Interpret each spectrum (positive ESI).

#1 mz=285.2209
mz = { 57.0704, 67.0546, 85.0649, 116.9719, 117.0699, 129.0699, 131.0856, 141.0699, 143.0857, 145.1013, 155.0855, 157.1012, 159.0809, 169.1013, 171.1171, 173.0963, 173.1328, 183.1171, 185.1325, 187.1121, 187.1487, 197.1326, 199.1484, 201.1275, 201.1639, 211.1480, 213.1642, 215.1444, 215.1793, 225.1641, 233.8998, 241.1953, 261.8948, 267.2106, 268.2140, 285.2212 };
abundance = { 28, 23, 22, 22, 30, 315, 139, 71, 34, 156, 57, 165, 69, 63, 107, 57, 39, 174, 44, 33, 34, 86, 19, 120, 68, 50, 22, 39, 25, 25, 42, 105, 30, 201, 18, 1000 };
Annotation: Composition C20H29O+; not identified further. Observed at 6.6 min.
Assigned peaks: 285.2212 = C20H29O+ precursor; 267.2106 = C20H27+; 241.1953 = C18H25+; 225.1641 = C17H21+; 215.1793 = C16H23+; 213.1642 = C16H21+; 211.1480 = C16H19+; 201.1639 = C15H21+; 201.1275 = C14H17O+; 199.1484 = C15H19+; 197.1326 = C15H17+; 187.1487 = C14H19+; 187.1121 = C13H15O+; 185.1325 = C14H17+; 183.1171 = C14H15+; 173.1328 = C13H17+; 173.0963 = C12H13O+; 171.1171 = C13H15+; 169.1013 = C13H13+; 159.0809 = C11H11O+; 157.1012 = C12H13+; 155.0855 = C12H11+; 145.1013 = C11H13+; 143.0857 = C11H11+; 141.0699 = C11H9+; 131.0856 = C10H11+; 129.0699 = C10H9+; 117.0699 = C9H9+; 85.0649 = C5H9O+; 67.0546 = C5H7+; 57.0704 = C4H9+

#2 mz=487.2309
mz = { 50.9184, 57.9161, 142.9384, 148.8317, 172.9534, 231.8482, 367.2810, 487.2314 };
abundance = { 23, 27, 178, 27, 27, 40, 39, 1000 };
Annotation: Unknown. Observed at 6.6 min.

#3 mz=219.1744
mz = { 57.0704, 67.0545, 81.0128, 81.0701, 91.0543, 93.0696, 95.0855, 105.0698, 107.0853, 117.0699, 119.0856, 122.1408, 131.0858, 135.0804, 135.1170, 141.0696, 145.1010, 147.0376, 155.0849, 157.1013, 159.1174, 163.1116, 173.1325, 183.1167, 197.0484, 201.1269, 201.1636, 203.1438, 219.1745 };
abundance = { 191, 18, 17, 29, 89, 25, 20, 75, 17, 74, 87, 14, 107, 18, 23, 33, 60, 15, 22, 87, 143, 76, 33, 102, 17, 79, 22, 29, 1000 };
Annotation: Likely formula C15H22O ([M+H]+, ion C15H23O+). Observed at 6.6 min.
Structure candidates for C15H22O [M+H]+, most likely first: 3,5-Di-tert-butylbenzaldehyde, CC(C)(C)c1cc(C=O)cc(C(C)(C)C)c1 0.15; something else 0.85
Assigned peaks: 219.1745 = C15H23O+ precursor; 203.1438 = C14H19O+; 201.1636 = C15H21+; 173.1325 = C13H17+; 163.1116 = C11H15O+; 159.1174 = C12H15+; 157.1013 = C12H13+; 145.1010 = C11H13+; 135.1170 = C10H15+; 135.0804 = C9H11O+; 131.0858 = C10H11+; 119.0856 = C9H11+; 117.0699 = C9H9+; 107.0853 = C8H11+; 105.0698 = C8H9+; 95.0855 = C7H11+; 93.0696 = C7H9+; 91.0543 = C7H7+; 81.0701 = C6H9+; 67.0545 = C5H7+; 57.0704 = C4H9+

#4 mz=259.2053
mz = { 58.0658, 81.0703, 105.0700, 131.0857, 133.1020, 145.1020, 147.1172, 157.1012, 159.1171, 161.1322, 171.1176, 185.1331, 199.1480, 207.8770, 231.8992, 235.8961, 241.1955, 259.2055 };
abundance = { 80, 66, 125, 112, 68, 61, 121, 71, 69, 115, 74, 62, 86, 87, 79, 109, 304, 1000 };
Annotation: Composition C18H27O+; not identified further. Observed at 6.6 min.
Assigned peaks: 259.2055 = C18H27O+ precursor; 241.1955 = C18H25+; 199.1480 = C15H19+; 185.1331 = C14H17+; 171.1176 = C13H15+; 161.1322 = C12H17+; 159.1171 = C12H15+; 157.1012 = C12H13+; 147.1172 = C11H15+; 145.1020 = C11H13+; 133.1020 = C10H13+; 131.0857 = C10H11+; 105.0700 = C8H9+; 81.0703 = C6H9+

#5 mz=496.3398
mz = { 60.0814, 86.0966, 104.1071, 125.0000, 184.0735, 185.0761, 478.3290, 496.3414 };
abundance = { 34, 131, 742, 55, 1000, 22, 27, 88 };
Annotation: Lipid: LPC 16:0 (C24H50NO7P, [M+H]+). Observed at 6.6 min.
Assigned peaks: 496.3414 = C24H51NO7P+ precursor; 184.0735 = C5H15NO4P+; 125.0000 = C2H6O4P+; 104.1071 = C5H14NO+; 86.0966 = C5H12N+

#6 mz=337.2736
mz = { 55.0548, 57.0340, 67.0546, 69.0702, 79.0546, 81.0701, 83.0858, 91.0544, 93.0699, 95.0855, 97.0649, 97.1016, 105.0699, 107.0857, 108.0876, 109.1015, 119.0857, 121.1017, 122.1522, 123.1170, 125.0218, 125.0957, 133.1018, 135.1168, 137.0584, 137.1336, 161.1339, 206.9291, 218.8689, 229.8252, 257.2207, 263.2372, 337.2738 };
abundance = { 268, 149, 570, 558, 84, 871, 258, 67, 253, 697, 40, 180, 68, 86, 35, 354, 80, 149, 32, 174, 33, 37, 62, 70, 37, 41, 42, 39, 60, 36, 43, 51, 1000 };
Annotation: Composition C21H37O3+; not identified further. Observed at 6.6 min.
Assigned peaks: 337.2738 = C21H37O3+ precursor; 263.2372 = C18H31O+; 137.1336 = C10H17+; 135.1168 = C10H15+; 133.1018 = C10H13+; 125.0957 = C8H13O+; 123.1170 = C9H15+; 121.1017 = C9H13+; 119.0857 = C9H11+; 109.1015 = C8H13+; 107.0857 = C8H11+; 105.0699 = C8H9+; 97.1016 = C7H13+; 97.0649 = C6H9O+; 95.0855 = C7H11+; 93.0699 = C7H9+; 91.0544 = C7H7+; 83.0858 = C6H11+; 81.0701 = C6H9+; 79.0546 = C6H7+; 69.0702 = C5H9+; 67.0546 = C5H7+; 57.0340 = C3H5O+; 55.0548 = C4H7+

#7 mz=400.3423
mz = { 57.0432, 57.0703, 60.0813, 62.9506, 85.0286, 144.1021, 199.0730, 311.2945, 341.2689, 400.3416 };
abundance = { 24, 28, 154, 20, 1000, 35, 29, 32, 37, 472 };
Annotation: Composition C23H46NO4+; not identified further. Class: Fatty Acyls. Observed at 6.6 min.
Assigned peaks: 400.3416 = C23H46NO4+ precursor; 85.0286 = C4H5O2+; 60.0813 = C3H10N+

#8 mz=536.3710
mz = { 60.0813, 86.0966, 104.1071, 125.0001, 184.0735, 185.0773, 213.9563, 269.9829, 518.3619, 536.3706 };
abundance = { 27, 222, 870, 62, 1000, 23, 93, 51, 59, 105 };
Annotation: lysophosphatidylcholine; LPC 19:1; C27H54NO7P; [M+H]+. The chain is known only by its carbons and double bonds. Observed at 6.7 min.
Assigned peaks: 536.3706 = C27H55NO7P+ precursor; 518.3619 = C27H53NO6P+; 184.0735 = C5H15NO4P+; 125.0001 = C2H6O4P+; 104.1071 = C5H14NO+; 86.0966 = C5H12N+

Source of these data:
Organism: Mus musculus
MS platform: Q Exactive
Preparation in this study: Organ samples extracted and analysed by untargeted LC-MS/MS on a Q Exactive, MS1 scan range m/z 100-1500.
Sex: female
Project: ABX 3D Mouse Plates 22-28
Tags: 3DMouse
Repository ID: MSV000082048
